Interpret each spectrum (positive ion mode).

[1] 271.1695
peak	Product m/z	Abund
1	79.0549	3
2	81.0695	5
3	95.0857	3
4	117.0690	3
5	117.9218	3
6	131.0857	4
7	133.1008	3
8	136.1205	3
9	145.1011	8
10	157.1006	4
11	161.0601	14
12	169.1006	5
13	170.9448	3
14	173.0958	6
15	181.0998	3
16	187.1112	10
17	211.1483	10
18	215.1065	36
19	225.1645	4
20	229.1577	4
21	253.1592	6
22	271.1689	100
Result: Peaks explained: 215.1065 C14H15O2+, 211.1483 C16H19+, 187.1112 C13H15O+, 161.0601 C10H9O2+. Composition C18H23O2+; not identified further. Retention 287 s.

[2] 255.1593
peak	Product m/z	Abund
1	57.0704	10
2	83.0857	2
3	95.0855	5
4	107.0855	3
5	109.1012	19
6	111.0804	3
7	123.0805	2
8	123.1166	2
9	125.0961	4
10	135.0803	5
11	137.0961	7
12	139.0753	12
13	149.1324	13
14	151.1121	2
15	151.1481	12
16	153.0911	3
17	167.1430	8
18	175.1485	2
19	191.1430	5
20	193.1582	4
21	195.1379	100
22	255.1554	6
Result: Fragment formulas: 195.1379 C12H19O2+, 151.1481 C11H19+, 149.1324 C11H17+, 139.0753 C8H11O2+, 109.1012 C8H13+, 57.0704 C4H9+. Composition C14H23O4+; not identified further. Retention 288 s.

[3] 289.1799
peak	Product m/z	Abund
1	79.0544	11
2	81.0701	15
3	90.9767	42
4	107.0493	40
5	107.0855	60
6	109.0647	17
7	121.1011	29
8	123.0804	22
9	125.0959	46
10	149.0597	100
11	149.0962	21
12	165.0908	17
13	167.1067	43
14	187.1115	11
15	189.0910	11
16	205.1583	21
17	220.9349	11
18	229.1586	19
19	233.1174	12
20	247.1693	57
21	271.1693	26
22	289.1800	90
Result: Assigned ions: 247.1693 C16H23O2+, 149.0597 C9H9O2+, 125.0959 C8H13O+, 107.0855 C8H11+. Composition C18H25O3+; not identified further. Retention 290 s.

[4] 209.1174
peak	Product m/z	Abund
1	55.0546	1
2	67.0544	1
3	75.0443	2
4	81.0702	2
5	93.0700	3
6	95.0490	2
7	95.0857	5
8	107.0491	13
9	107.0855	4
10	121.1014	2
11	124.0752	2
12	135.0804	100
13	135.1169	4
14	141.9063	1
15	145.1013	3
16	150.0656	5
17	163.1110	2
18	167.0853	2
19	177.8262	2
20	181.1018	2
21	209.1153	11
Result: Main product ions: 135.0804 C9H11O+, 107.0855 C8H11+, 107.0491 C7H7O+, 95.0857 C7H11+. Composition C12H17O3+; not identified further. Retention 291 s.

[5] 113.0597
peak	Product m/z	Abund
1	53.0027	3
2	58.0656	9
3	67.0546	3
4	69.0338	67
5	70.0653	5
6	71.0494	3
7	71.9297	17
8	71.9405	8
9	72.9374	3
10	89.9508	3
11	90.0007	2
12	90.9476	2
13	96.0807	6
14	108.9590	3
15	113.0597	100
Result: Assigned ions: 71.0494 C4H7O+, 69.0338 C4H5O+, 67.0546 C5H7+, 53.0027 C3HO+. Composition C6H9O2+; not identified further. Retention 295 s.
Candidates for C6H10O3 [M+H-H2O]+, with the chance of each: (Hydroxyethyl)methacrylate, C=C(C)C(=O)OCCO 0.45 | other 0.55

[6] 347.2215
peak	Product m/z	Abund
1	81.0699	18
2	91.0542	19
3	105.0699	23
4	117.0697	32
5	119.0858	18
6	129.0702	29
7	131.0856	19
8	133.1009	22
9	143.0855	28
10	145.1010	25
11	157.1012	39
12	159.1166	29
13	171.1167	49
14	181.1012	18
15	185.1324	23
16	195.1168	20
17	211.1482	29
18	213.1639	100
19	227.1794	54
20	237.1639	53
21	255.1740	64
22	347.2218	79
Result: Main product ions: 255.1740 C18H23O+, 213.1639 C16H21+. Composition C21H31O4+; not identified further. Retention 297 s.

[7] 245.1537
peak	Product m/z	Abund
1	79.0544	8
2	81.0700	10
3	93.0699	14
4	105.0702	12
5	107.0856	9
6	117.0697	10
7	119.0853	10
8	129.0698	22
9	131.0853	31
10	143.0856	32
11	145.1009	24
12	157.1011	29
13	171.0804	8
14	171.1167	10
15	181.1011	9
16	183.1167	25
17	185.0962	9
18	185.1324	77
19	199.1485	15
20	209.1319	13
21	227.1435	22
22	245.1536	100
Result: Peaks explained: 185.1324 C14H17+, 157.1011 C12H13+, 143.0856 C11H11+, 131.0853 C10H11+. Composition C16H21O2+; not identified further. Retention 298 s.

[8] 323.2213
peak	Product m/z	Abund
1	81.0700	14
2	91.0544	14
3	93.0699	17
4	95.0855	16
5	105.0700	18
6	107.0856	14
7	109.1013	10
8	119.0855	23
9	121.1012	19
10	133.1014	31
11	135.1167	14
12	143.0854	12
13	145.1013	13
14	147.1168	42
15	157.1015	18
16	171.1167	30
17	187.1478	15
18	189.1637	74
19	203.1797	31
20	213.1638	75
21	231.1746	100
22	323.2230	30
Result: Fragment formulas: 231.1746 C16H23O+, 213.1638 C16H21+. Composition C19H31O4+; not identified further. Retention 300 s.

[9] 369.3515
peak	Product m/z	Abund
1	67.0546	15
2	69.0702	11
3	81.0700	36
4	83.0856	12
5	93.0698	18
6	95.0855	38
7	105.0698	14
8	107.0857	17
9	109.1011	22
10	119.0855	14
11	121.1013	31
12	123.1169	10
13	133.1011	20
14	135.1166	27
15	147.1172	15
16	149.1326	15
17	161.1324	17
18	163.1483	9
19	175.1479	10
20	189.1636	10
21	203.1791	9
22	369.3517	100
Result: Fragments: 95.0855 C7H11+, 81.0700 C6H9+. Composition C27H45+; not identified further. Retention 301 s.

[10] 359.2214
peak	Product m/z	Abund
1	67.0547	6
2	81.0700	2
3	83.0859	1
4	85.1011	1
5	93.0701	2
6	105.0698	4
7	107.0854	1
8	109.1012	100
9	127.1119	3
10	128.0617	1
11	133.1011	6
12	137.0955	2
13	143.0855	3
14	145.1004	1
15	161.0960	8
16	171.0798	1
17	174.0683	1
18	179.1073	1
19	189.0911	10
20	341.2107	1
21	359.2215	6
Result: Main product ions: 189.0911 C12H13O2+, 161.0960 C11H13O+, 133.1011 C10H13+, 109.1012 C8H13+. Composition C22H31O4+; not identified further. Retention 303 s.

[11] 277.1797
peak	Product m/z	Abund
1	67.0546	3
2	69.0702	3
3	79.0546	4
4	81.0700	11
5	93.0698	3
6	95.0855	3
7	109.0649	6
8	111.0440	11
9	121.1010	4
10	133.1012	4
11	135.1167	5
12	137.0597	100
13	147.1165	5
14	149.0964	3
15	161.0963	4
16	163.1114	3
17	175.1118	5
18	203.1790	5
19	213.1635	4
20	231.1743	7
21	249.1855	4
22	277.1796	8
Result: Main product ions: 137.0597 C8H9O2+, 111.0440 C6H7O2+. Composition C17H25O3+; not identified further. Retention 304 s.

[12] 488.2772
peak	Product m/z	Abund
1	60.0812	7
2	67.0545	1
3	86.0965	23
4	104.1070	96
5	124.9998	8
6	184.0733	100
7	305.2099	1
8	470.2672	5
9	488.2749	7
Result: Main product ions: 470.2672 C24H41NO6P+, 184.0733 C5H15NO4P+, 124.9998 C2H6O4P+, 104.1070 C5H14NO+, 86.0965 C5H12N+, 60.0812 C3H10N+. LPC 16:4, C24H42NO7P, [M+H]+; lysophosphatidylcholine by its class-specific fragments. Double-bond position and branching are not determined. Retention 305 s.

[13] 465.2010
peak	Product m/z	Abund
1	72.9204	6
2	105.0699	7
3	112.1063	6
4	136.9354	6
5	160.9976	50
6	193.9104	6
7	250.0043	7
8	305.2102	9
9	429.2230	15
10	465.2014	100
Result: Not annotated. Retention 306 s.

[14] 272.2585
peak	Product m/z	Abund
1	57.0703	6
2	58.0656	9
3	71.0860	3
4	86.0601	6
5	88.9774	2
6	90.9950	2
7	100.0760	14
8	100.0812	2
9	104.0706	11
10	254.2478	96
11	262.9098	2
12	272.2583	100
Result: Main product ions: 254.2478 C16H32NO+, 104.0706 C4H10NO2+, 100.0760 C5H10NO+. C16H34NO2+; most likely C16H33NO2 as [M+H]+. No structure assigned. Retention 313 s.
Candidates for C16H33NO2 [M+H]+, with the chance of each: CCCCCCCCCCCCN1CCOC(O)C1 (in silico) 0.11 | other 0.89

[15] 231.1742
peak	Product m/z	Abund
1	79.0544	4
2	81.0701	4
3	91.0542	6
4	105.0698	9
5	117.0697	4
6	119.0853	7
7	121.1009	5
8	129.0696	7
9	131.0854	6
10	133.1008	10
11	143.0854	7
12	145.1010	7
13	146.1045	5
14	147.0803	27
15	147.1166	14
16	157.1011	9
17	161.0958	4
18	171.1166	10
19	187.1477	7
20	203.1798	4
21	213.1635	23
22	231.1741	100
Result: Fragments: 213.1635 C16H21+, 171.1166 C13H15+, 147.1166 C11H15+, 147.0803 C10H11O+, 133.1008 C10H13+, 105.0698 C8H9+. Composition C16H23O+; not identified further. Retention 316 s.

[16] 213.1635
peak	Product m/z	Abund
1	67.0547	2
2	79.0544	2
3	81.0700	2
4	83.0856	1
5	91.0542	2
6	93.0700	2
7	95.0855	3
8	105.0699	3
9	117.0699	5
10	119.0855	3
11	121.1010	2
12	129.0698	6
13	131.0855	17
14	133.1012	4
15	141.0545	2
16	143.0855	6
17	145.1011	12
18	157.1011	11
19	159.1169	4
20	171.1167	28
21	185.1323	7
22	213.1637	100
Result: Fragments: 185.1323 C14H17+, 171.1167 C13H15+, 157.1011 C12H13+, 145.1011 C11H13+, 143.0855 C11H11+, 131.0855 C10H11+. Composition C16H21+; not identified further. Retention 319 s.

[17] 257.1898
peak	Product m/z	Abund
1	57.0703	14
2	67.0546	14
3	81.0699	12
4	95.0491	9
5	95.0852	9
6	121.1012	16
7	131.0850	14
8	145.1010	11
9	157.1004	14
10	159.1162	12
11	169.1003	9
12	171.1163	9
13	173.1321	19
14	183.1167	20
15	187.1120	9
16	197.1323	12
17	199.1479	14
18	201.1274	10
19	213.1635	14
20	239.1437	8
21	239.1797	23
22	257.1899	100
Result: Main product ions: 239.1797 C18H23+, 183.1167 C14H15+. Composition C18H25O+; not identified further. Retention 320 s.

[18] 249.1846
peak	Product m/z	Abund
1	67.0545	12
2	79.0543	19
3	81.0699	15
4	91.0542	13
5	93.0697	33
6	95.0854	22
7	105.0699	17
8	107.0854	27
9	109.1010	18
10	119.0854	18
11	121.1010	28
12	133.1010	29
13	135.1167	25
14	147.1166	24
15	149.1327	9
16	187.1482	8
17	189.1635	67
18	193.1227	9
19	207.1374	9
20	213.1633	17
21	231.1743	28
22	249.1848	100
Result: Main product ions: 189.1635 C14H21+, 133.1010 C10H13+, 93.0697 C7H9+. Composition C16H25O2+; not identified further. Retention 322 s.

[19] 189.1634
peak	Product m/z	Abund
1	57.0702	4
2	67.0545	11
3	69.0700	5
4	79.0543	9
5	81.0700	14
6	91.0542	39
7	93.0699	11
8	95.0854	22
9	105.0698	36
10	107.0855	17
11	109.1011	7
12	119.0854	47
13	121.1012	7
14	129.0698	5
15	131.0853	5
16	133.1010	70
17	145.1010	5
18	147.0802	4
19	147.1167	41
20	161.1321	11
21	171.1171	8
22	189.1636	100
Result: Main product ions: 133.1010 C10H13+, 119.0854 C9H11+. Composition C14H21+; not identified further. Retention 322 s.

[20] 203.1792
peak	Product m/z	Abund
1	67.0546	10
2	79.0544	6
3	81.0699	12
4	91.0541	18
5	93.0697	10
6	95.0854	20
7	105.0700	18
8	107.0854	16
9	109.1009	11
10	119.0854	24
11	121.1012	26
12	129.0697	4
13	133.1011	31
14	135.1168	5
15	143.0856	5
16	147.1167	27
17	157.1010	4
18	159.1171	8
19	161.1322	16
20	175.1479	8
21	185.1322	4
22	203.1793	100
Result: Fragment formulas: 147.1167 C11H15+, 133.1011 C10H13+, 121.1012 C9H13+, 119.0854 C9H11+. Composition C15H23+; not identified further. Retention 322 s.

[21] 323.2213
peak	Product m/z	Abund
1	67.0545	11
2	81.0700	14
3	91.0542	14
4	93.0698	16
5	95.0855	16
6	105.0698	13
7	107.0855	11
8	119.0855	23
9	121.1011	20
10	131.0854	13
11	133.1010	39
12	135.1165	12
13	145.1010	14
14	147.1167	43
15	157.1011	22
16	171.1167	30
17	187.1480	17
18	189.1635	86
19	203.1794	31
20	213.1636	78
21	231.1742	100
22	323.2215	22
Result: Fragment formulas: 231.1742 C16H23O+, 213.1636 C16H21+, 203.1794 C15H23+, 189.1635 C14H21+, 147.1167 C11H15+, 133.1010 C10H13+. Composition C19H31O4+; not identified further. Retention 323 s.

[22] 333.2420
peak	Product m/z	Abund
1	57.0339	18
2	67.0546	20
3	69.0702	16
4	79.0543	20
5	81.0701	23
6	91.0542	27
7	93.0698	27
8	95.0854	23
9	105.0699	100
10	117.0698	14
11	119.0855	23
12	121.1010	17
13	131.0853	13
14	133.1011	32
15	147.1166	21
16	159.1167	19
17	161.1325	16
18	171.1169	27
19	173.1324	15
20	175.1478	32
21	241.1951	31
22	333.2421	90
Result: Assigned ions: 241.1951 C18H25+, 175.1478 C13H19+, 133.1011 C10H13+, 105.0699 C8H9+. Composition C21H33O3+; not identified further. Retention 326 s.

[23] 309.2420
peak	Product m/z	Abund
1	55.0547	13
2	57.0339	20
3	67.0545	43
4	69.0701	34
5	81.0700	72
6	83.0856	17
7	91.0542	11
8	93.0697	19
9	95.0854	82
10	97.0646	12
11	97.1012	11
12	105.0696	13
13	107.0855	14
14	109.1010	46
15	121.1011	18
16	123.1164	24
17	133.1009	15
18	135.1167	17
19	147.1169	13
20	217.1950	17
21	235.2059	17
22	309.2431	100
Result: Fragment formulas: 95.0854 C7H11+, 81.0700 C6H9+. Composition C19H33O3+; not identified further. Possibly formed in the source. Retention 327 s.

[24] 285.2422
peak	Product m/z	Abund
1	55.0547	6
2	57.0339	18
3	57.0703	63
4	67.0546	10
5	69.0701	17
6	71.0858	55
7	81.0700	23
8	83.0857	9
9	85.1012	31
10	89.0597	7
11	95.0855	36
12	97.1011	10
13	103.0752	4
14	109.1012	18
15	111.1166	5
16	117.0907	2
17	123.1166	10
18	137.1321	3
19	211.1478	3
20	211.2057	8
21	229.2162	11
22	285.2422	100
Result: Peaks explained: 71.0858 C5H11+, 57.0703 C4H9+. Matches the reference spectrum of MG 14:0: C17H34O4, ion [M+H-H2O]+. Retention 328 s.

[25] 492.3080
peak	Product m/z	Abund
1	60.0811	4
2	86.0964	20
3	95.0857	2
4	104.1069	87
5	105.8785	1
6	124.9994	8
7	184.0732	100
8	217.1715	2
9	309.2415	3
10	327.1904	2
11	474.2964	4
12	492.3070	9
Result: Main product ions: 184.0732 C5H15NO4P+, 104.1069 C5H14NO+. [M+H]+ of LPC 16:2, C24H46NO7P (rule-based lipid annotation). Retention 332 s.

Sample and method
Source given for the study: environmental samples
Mass spectrometer: Q Exactive
Run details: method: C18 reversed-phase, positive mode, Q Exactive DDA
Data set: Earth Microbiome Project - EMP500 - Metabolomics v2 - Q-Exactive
